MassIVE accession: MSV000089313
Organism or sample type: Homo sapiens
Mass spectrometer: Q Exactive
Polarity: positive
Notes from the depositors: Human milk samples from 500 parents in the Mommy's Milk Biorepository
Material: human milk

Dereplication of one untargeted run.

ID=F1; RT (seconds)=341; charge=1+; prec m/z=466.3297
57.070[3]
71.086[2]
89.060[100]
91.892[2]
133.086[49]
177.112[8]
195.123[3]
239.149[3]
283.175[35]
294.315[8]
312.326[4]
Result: Composition C23H49NO6P+; not identified further. Likely class: Glycerophospholipids.
Peak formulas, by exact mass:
  294.315: C20H40N+ (loss of C3H9O6P)

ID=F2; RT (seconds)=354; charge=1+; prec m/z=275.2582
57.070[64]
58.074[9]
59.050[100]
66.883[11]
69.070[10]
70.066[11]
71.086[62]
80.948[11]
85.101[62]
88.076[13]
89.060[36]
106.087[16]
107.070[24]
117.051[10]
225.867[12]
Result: [M+H]+ of C16H34O3; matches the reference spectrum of O(CCCCC(C)(C)CO)CCCCC(C)(C)CO.
Peak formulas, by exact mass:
  57.070: C4H9+
  59.050: C3H7O+
  69.070: C5H9+
  71.086: C5H11+
  85.101: C6H13+ (loss of C10H22O3)
  107.070: C4H11O3+ (loss of C12H24)

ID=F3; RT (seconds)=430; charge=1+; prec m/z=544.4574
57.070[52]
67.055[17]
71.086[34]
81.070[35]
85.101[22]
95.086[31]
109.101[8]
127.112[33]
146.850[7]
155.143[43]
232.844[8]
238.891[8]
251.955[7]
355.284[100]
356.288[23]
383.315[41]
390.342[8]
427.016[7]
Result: C31H62NO6+; most likely C31H58O6 as [M+NH4]+. No structure assigned.
Peak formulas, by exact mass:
  57.070: C4H9+
  67.055: C5H7+
  71.086: C5H11+
  81.070: C6H9+
  85.101: C6H13+
  95.086: C7H11+
  109.101: C8H13+
  127.112: C8H15O+
  155.143: C10H19O+
  355.284: C21H39O4+ (loss of C10H23NO2)
  383.315: C23H43O4+ (loss of C8H19NO2)

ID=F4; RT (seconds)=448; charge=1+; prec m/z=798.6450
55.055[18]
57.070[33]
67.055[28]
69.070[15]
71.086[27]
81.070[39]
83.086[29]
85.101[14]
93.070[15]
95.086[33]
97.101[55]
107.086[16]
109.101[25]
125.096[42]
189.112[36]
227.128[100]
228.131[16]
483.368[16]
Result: C46H88NO9+; most likely C46H84O9 as [M+NH4]+. No structure assigned.
Peak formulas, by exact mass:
  55.055: C4H7+
  57.070: C4H9+
  67.055: C5H7+
  69.070: C5H9+
  71.086: C5H11+
  81.070: C6H9+
  83.086: C6H11+
  85.101: C6H13+
  93.070: C7H9+
  95.086: C7H11+
  97.101: C7H13+
  107.086: C8H11+
  109.101: C8H13+
  125.096: C8H13O+
  189.112: C9H17O4+
  227.128: C12H19O4+
  483.368: C28H51O6+
